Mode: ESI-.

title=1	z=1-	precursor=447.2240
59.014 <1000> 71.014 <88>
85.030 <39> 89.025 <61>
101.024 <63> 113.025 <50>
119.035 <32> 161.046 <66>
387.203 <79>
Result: Composition C21H35O10-; not identified further. (p = 1.00). Energy setting: 27.5.
Fragment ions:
- 59.014: C2H3O2-
- 71.014: C3H3O2-
- 89.025: C3H5O3-
- 101.024: C4H5O3-
- 113.025: C5H5O3-
- 161.046: C6H9O5-
- 387.203: C19H31O8- (loss of C2H4O2)

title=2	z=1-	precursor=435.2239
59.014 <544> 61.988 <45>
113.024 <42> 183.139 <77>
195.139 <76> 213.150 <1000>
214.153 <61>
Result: Composition C20H35O10-; not identified further. Class: Fatty Acyls. (p = 0.99). Energy setting: 27.5.
Fragment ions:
- 59.014: C2H3O2-
- 113.024: C5H5O3-
- 183.139: C11H19O2-
- 195.139: C12H19O2-
- 213.150: C12H21O3-

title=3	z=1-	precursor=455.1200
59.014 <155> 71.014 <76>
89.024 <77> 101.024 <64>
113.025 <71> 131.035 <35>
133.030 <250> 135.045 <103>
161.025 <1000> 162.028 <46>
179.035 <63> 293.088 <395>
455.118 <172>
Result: Composition C20H23O12-; not identified further. (p = 1.00). Energy setting: 27.5.
Fragment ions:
- 59.014: C2H3O2-
- 71.014: C3H3O2-
- 89.024: C3H5O3-
- 101.024: C4H5O3-
- 113.025: C5H5O3-
- 133.030: C8H5O2-
- 135.045: C8H7O2-
- 161.025: C9H5O3-
- 179.035: C9H7O4-
- 293.088: C11H17O9- (loss of C9H6O3)
- 455.118: C20H23O12- precursor

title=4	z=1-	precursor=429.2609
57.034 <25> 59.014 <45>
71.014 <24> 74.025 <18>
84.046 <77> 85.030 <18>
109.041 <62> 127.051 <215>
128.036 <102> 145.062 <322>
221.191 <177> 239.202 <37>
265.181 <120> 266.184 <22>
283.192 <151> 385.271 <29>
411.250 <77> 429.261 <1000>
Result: Likely formula C21H38N2O7 ([M-H]-, ion C21H37N2O7-). Class: Carboxylic acids and derivatives. (p = 1.00). Energy setting: 27.5.
Fragment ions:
- 57.034: C3H5O-
- 59.014: C2H3O2-
- 71.014: C3H3O2-
- 74.025: C2H4NO2-
- 84.046: C4H6NO-
- 85.030: C4H5O2-
- 109.041: C5H5N2O-
- 127.051: C5H7N2O2-
- 128.036: C5H6NO3-
- 145.062: C5H9N2O3-
- 221.191: C15H25O-
- 239.202: C15H27O2- (loss of C6H10N2O5)
- 265.181: C16H25O3- (loss of C5H12N2O4)
- 283.192: C16H27O4- (loss of C5H10N2O3)
- 385.271: C20H37N2O5- (loss of CO2)
- 411.250: C21H35N2O6- (loss of H2O)
- 429.261: C21H37N2O7- precursor

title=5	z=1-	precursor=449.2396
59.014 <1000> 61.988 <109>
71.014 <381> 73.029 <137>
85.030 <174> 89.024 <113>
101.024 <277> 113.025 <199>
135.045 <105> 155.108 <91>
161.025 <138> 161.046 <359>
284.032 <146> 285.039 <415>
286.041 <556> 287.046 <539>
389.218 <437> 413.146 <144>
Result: Composition C21H37O10-; not identified further. (p = 1.00). Energy setting: 27.5.
Fragment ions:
- 59.014: C2H3O2-
- 71.014: C3H3O2-
- 73.029: C3H5O2-
- 85.030: C4H5O2-
- 89.024: C3H5O3-
- 101.024: C4H5O3-
- 113.025: C5H5O3-
- 135.045: C8H7O2-
- 155.108: C9H15O2-
- 161.025: C9H5O3-
- 161.046: C6H9O5-
- 389.218: C19H33O8- (loss of C2H4O2)

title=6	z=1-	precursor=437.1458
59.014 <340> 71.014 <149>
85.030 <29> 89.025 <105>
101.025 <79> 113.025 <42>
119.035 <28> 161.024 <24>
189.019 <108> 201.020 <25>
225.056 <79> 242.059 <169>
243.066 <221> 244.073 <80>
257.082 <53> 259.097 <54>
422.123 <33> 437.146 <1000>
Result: Likely formula C21H26O10 ([M-H]-, ion C21H25O10-). (p = 1.00). Energy setting: 27.5.
Fragment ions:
- 59.014: C2H3O2-
- 71.014: C3H3O2-
- 85.030: C4H5O2-
- 89.025: C3H5O3-
- 101.025: C4H5O3-
- 113.025: C5H5O3-
- 119.035: C4H7O4-
- 161.024: C9H5O3-
- 225.056: C14H9O3-
- 242.059: C14H10O4-•
- 243.066: C14H11O4- (loss of C7H14O6)
- 257.082: C15H13O4- (loss of C6H12O6)
- 259.097: C15H15O4- (loss of C6H10O6)
- 437.146: C21H25O10- precursor

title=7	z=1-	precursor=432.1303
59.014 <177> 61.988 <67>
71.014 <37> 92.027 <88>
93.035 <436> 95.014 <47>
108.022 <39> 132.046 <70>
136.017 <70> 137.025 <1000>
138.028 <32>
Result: Likely formula C21H23NO9 ([M-H]-, ion C21H22NO9-). (p = 0.98). Energy setting: 27.5.
Fragment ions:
- 59.014: C2H3O2-
- 93.035: C6H5O-
- 95.014: C5H3O2-
- 132.046: C8H6NO-
- 137.025: C7H5O3-

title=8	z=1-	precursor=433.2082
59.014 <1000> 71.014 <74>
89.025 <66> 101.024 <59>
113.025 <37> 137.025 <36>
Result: Composition C20H33O10-; not identified further. (p = 1.00). Energy setting: 27.5.
Fragment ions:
- 59.014: C2H3O2-
- 71.014: C3H3O2-
- 89.025: C3H5O3-
- 101.024: C4H5O3-

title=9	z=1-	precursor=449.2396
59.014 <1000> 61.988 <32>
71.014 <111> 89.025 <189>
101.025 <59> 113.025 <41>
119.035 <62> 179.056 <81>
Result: Composition C21H37O10-; not identified further. (p = 1.00). Energy setting: 27.5.
Possible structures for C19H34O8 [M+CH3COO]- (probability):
- 7-Megastigmene-3,6,9-triol 9-glucoside, CC(C=CC1(O)C(C)CC(O)CC1(C)C)OC1OC(CO)C(O)C(O)C1O 9%
- Rehmaionoside B, CC(O)C=CC1(O)C(C)(C)CCCC1(C)OC1OC(CO)C(O)C(O)C1O 4%
- not listed 87%
Fragment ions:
- 59.014: C2H3O2-
- 71.014: C3H3O2-
- 89.025: C3H5O3-
- 101.025: C4H5O3-
- 113.025: C5H5O3-
- 119.035: C4H7O4-
- 179.056: C6H11O6-

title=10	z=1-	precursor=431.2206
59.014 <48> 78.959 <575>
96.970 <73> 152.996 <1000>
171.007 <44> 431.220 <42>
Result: Lipid LPA 18:3 (C21H37O7P, [M-H]-); chains and positions are not fixed. (p = 0.97). Energy setting: 27.5.
Fragment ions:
- 59.014: C2H3O2-
- 78.959: O3P-
- 96.970: H2O4P-
- 152.996: C3H6O5P-
- 171.007: C3H8O6P-
- 431.220: C21H36O7P- precursor

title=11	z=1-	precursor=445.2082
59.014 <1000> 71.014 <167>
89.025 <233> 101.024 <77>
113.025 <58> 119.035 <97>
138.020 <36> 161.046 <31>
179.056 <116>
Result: Likely formula C21H34O10 ([M-H]-, ion C21H33O10-). (p = 0.73). Energy setting: 27.5.
Possible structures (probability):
- CC(C=CC1(O)C(C)(C)CC(OC2OC(CO)C(O)C(O)C2O)CC1(C)O)=CC(=O)O as [M-H]- 5%
- CC(=O)C=CC=C1C(C)(C)CC(OC2OC(CO)C(O)C(O)C2O)CC1(C)O as [M+HCOO]- 4%
- CC(=CCC(COC1OC(CO)C(O)C(O)C1O)C(C)C(=O)O)CC1CC(C)C(=O)O1 as [M-H]- 3%
- not listed 88%
Fragment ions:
- 59.014: C2H3O2-
- 71.014: C3H3O2-
- 89.025: C3H5O3-
- 101.024: C4H5O3-
- 113.025: C5H5O3-
- 119.035: C4H7O4-
- 179.056: C6H11O6-

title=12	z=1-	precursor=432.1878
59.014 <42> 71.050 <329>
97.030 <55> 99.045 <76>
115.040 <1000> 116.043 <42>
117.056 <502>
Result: Level 4: C19H30NO10-. Energy setting: 27.5.
Fragment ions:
- 59.014: C2H3O2-
- 71.050: C4H7O-
- 97.030: C5H5O2-
- 99.045: C5H7O2-
- 115.040: C5H7O3-
- 117.056: C5H9O3-

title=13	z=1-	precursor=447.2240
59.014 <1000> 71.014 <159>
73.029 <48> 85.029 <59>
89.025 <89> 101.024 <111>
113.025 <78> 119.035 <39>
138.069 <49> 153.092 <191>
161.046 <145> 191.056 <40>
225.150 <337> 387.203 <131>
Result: Composition C21H35O10-; not identified further. Class: Prenol lipids. (p = 1.00). Energy setting: 27.5.
Fragment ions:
- 59.014: C2H3O2-
- 71.014: C3H3O2-
- 73.029: C3H5O2-
- 85.029: C4H5O2-
- 89.025: C3H5O3-
- 101.024: C4H5O3-
- 113.025: C5H5O3-
- 153.092: C9H13O2-
- 161.046: C6H9O5-
- 191.056: C7H11O6-
- 225.150: C13H21O3-
- 387.203: C19H31O8- (loss of C2H4O2)

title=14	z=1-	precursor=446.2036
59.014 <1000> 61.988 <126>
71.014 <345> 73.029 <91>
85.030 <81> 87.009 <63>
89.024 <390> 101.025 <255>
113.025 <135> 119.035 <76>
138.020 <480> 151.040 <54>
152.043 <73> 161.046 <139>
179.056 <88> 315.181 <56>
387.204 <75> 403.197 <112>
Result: Composition C20H32NO10-; not identified further. (p = 0.94). Energy setting: 27.5.
Fragment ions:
- 59.014: C2H3O2-
- 71.014: C3H3O2-
- 73.029: C3H5O2-
- 85.030: C4H5O2-
- 87.009: C3H3O3-
- 89.024: C3H5O3-
- 101.025: C4H5O3-
- 113.025: C5H5O3-
- 119.035: C4H7O4-
- 138.020: C6H4NO3-
- 151.040: C8H7O3-
- 161.046: C6H9O5-
- 179.056: C6H11O6-
- 315.181: C16H27O6- (loss of C4H5NO4)
- 387.204: C19H31O8- (loss of CHNO2)
- 403.197: C19H31O9- (loss of HNCO)

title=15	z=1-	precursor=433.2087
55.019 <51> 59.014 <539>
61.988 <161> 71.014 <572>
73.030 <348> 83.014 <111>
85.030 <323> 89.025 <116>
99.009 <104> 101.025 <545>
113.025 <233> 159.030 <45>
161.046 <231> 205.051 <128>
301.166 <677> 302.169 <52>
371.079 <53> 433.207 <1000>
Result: Composition C20H33O10-; not identified further. (p = 1.00). Energy setting: 27.5.
Fragment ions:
- 55.019: C3H3O-
- 59.014: C2H3O2-
- 71.014: C3H3O2-
- 73.030: C3H5O2-
- 83.014: C4H3O2-
- 85.030: C4H5O2-
- 89.025: C3H5O3-
- 99.009: C4H3O3-
- 101.025: C4H5O3-
- 113.025: C5H5O3-
- 159.030: C6H7O5-
- 161.046: C6H9O5-
- 205.051: C11H9O4-
- 301.166: C15H25O6- (loss of C5H8O4)
- 433.207: C20H33O10- precursor

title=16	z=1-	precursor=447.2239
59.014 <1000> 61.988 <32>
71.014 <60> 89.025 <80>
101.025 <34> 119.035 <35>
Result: Composition C21H35O10-; not identified further. Class: Prenol lipids. (p = 1.00). Energy setting: 27.5.
Fragment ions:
- 59.014: C2H3O2-
- 71.014: C3H3O2-
- 89.025: C3H5O3-

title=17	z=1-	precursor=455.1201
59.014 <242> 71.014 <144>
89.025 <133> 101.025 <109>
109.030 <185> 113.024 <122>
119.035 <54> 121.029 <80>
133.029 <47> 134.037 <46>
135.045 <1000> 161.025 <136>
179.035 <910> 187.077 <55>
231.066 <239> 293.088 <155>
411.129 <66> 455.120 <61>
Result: Likely formula C20H24O12 ([M-H]-, ion C20H23O12-). (p = 0.95). Energy setting: 27.5.
Fragment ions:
- 59.014: C2H3O2-
- 71.014: C3H3O2-
- 89.025: C3H5O3-
- 101.025: C4H5O3-
- 109.030: C6H5O2-
- 113.024: C5H5O3-
- 119.035: C4H7O4-
- 121.029: C7H5O2-
- 133.029: C8H5O2-
- 135.045: C8H7O2-
- 161.025: C9H5O3-
- 179.035: C9H7O4-
- 187.077: C12H11O2-
- 231.066: C13H11O4-
- 293.088: C11H17O9- (loss of C9H6O3)
- 411.129: C19H23O10- (loss of CO2)
- 455.120: C20H23O12- precursor

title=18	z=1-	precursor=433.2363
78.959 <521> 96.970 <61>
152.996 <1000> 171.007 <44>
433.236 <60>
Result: Likely formula C21H39O7P ([M-H]-, ion C21H38O7P-). (p = 1.00). Energy setting: 27.5.
Fragment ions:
- 78.959: O3P-
- 96.970: H2O4P-
- 152.996: C3H6O5P-
- 171.007: C3H8O6P-
- 433.236: C21H38O7P- precursor

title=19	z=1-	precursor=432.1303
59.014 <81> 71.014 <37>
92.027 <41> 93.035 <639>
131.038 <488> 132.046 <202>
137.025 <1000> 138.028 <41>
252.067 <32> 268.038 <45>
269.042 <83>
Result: Likely formula C21H23NO9 ([M-H]-, ion C21H22NO9-). (p = 0.95). Energy setting: 27.5.
Fragment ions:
- 59.014: C2H3O2-
- 93.035: C6H5O-
- 131.038: C8H5NO-•
- 132.046: C8H6NO-
- 137.025: C7H5O3-

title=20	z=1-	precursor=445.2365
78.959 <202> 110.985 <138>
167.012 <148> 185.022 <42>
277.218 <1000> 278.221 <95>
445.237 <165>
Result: Likely formula C22H39O7P ([M-H]-, ion C22H38O7P-). (p = 0.98). Energy setting: 27.5.
Possible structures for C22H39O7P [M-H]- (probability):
- CCC=CCC=CCC=CCCCCCCCC(=O)OCC(O)COP(=O)(O)OC (in silico) 13%
- CCC=CCC=CCC=CCCCCCCCC(=O)OC(CO)COP(=O)(O)OC (in silico) 4%
- not listed 83%
Fragment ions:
- 78.959: O3P-
- 110.985: CH4O4P-
- 167.012: C4H8O5P-
- 185.022: C4H10O6P-
- 277.218: C18H29O2- (loss of C4H9O5P)
- 445.237: C22H38O7P- precursor

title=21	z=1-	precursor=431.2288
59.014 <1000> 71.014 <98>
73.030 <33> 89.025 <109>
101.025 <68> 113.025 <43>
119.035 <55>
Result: Composition C21H35O9-; not identified further. (p = 1.00). Energy setting: 27.5.
Fragment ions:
- 59.014: C2H3O2-
- 71.014: C3H3O2-
- 89.025: C3H5O3-
- 101.025: C4H5O3-
- 113.025: C5H5O3-
- 119.035: C4H7O4-

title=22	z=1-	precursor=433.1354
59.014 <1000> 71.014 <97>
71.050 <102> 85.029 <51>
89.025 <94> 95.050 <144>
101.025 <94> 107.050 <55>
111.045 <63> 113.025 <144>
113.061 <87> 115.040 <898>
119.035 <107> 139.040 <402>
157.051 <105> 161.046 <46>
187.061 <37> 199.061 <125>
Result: Composition C18H25O12-; not identified further. (p = 0.99). Energy setting: 27.5.
Fragment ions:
- 59.014: C2H3O2-
- 71.014: C3H3O2-
- 71.050: C4H7O-
- 85.029: C4H5O2-
- 89.025: C3H5O3-
- 95.050: C6H7O-
- 101.025: C4H5O3-
- 107.050: C7H7O-
- 111.045: C6H7O2-
- 113.025: C5H5O3-
- 113.061: C6H9O2-
- 115.040: C5H7O3-
- 119.035: C4H7O4-
- 139.040: C7H7O3-
- 157.051: C7H9O4-
- 161.046: C6H9O5-
- 199.061: C9H11O5-

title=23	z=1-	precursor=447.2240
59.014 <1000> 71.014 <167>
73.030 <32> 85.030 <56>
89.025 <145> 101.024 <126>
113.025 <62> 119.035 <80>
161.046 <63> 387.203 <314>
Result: Composition C21H35O10-; not identified further. (p = 1.00). Energy setting: 27.5.
Fragment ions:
- 59.014: C2H3O2-
- 71.014: C3H3O2-
- 85.030: C4H5O2-
- 89.025: C3H5O3-
- 101.024: C4H5O3-
- 113.025: C5H5O3-
- 119.035: C4H7O4-
- 161.046: C6H9O5-
- 387.203: C19H31O8- (loss of C2H4O2)

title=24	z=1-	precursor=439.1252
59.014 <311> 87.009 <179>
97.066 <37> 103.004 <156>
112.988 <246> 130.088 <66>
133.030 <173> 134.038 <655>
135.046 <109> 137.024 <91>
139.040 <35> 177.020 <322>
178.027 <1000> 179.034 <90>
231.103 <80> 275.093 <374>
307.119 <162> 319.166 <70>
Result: Likely formula C20H24O11 ([M-H]-, ion C20H23O11-). (p = 0.96). Energy setting: 27.5.
Fragment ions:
- 59.014: C2H3O2-
- 87.009: C3H3O3-
- 103.004: C3H3O4-
- 112.988: C4HO4-
- 133.030: C8H5O2-
- 134.038: C8H6O2-•
- 135.046: C8H7O2-
- 137.024: C7H5O3-
- 177.020: C9H5O4-
- 178.027: C9H6O4-•
- 179.034: C9H7O4-
- 231.103: C14H15O3-
- 275.093: C15H15O5- (loss of C5H8O6)
- 307.119: C16H19O6- (loss of C4H4O5)

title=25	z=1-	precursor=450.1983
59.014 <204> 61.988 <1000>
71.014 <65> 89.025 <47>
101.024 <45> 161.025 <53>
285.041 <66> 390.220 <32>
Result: The ion is best explained as C19H32NO11-. Energy setting: 27.5.
Fragment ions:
- 59.014: C2H3O2-
- 71.014: C3H3O2-
- 89.025: C3H5O3-
- 101.024: C4H5O3-
- 161.025: C9H5O3-

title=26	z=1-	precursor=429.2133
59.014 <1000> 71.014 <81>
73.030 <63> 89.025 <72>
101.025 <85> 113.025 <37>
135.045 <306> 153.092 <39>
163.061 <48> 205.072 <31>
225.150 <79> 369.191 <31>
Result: Composition C21H33O9-; not identified further. (p = 1.00). Energy setting: 27.5.
Fragment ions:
- 59.014: C2H3O2-
- 71.014: C3H3O2-
- 73.030: C3H5O2-
- 89.025: C3H5O3-
- 101.025: C4H5O3-
- 135.045: C8H7O2-
- 163.061: C6H11O5-
- 225.150: C13H21O3-

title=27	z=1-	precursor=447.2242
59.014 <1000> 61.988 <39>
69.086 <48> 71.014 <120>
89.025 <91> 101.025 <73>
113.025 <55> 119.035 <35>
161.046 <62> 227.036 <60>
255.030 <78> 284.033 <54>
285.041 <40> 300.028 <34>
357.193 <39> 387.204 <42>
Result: Composition C21H35O10-; not identified further. (p = 1.00). Energy setting: 27.5.
Fragment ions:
- 59.014: C2H3O2-
- 71.014: C3H3O2-
- 89.025: C3H5O3-
- 101.025: C4H5O3-
- 113.025: C5H5O3-
- 161.046: C6H9O5-
- 227.036: C13H7O4-
- 387.204: C19H31O8- (loss of C2H4O2)

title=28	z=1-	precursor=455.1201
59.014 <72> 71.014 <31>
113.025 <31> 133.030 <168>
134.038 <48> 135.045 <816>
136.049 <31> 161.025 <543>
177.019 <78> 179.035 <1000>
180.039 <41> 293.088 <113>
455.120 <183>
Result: Likely formula C20H24O12 ([M-H]-, ion C20H23O12-). (p = 0.97). Energy setting: 27.5.
Fragment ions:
- 59.014: C2H3O2-
- 133.030: C8H5O2-
- 135.045: C8H7O2-
- 161.025: C9H5O3-
- 177.019: C9H5O4-
- 179.035: C9H7O4-
- 293.088: C11H17O9- (loss of C9H6O3)
- 455.120: C20H23O12- precursor

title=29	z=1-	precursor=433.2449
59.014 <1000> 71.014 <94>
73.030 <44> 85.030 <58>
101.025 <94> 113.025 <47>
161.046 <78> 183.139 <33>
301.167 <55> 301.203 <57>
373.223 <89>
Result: Composition C21H37O9-; not identified further. (p = 0.99). Energy setting: 27.5.
Fragment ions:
- 59.014: C2H3O2-
- 71.014: C3H3O2-
- 73.030: C3H5O2-
- 85.030: C4H5O2-
- 101.025: C4H5O3-
- 113.025: C5H5O3-
- 161.046: C6H9O5-
- 301.167: C15H25O6- (loss of C6H12O3)
- 301.203: C16H29O5- (loss of C5H8O4)
- 373.223: C19H33O7- (loss of C2H4O2)

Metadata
Organism listed for the study: Clematis chinensis
Acquired on: Q Exactive
Study: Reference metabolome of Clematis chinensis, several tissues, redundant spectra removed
